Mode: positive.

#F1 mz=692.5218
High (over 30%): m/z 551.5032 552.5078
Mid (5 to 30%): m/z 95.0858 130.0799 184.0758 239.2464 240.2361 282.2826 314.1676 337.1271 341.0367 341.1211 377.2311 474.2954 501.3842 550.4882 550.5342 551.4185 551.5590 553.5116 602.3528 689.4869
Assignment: The ion is C37H75NO8P+. Likely class: Glycerophospholipids. It comes off at 483 s.

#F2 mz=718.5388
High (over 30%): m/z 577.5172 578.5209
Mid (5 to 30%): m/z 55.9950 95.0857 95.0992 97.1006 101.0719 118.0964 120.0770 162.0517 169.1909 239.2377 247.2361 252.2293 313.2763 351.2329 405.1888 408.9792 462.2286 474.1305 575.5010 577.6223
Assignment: Fragments are those of a phosphatidylethanolamine. Mass fits PE 34:1, C39H76NO8P, as [M+H]+. It comes off at 444 s.

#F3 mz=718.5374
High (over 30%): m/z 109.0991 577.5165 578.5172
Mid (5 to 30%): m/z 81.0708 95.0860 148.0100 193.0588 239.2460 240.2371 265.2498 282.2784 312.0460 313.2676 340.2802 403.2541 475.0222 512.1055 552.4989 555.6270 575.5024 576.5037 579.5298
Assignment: [M+H]+ of PE 34:1, C39H76NO8P (rule-based lipid annotation). Sum composition; the individual chains are not resolved. It comes off at 478 s.

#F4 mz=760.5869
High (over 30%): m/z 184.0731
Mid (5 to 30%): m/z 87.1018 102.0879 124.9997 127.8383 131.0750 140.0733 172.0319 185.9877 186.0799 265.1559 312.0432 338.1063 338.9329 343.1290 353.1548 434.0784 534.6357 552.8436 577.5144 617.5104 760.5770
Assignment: PC 34:1, C42H82NO8P, [M+H]+; phosphatidylcholine by its class-specific fragments. It comes off at 555 s.

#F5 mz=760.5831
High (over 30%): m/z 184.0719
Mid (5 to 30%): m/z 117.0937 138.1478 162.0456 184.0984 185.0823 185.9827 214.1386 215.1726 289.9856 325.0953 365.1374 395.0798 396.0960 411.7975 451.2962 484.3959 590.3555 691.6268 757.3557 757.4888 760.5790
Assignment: Fragments are those of a phosphatidylcholine. Mass fits PC 34:1, C42H82NO8P, as [M+H]+. It comes off at 559 s.

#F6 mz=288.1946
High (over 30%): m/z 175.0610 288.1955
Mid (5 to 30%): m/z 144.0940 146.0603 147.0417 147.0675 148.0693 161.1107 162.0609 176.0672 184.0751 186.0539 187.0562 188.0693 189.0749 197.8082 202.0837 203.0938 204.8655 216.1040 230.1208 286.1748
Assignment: Fragment formulas: 188.0693 C11H10NO2+, 146.0603 C9H8NO+. The ion is C18H26NO2+. Likely class: Quinolines and derivatives. It comes off at 519 s.

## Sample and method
Species: Pseudomonas aeruginosa
Acquired on: maXis
Study design: Clinical bacterial isolates from cystic fibrosis patients were grown on Todd Hewitt agar and profiled by LC-MS. Runs include isolates of several species plus blanks and mixed controls.
Preparation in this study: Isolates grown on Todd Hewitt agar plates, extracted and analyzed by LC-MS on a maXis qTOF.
Medium: Todd Hewitt agar
Material: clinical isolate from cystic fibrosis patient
Dataset: CF Strains Todd Hewitt Agar
MassIVE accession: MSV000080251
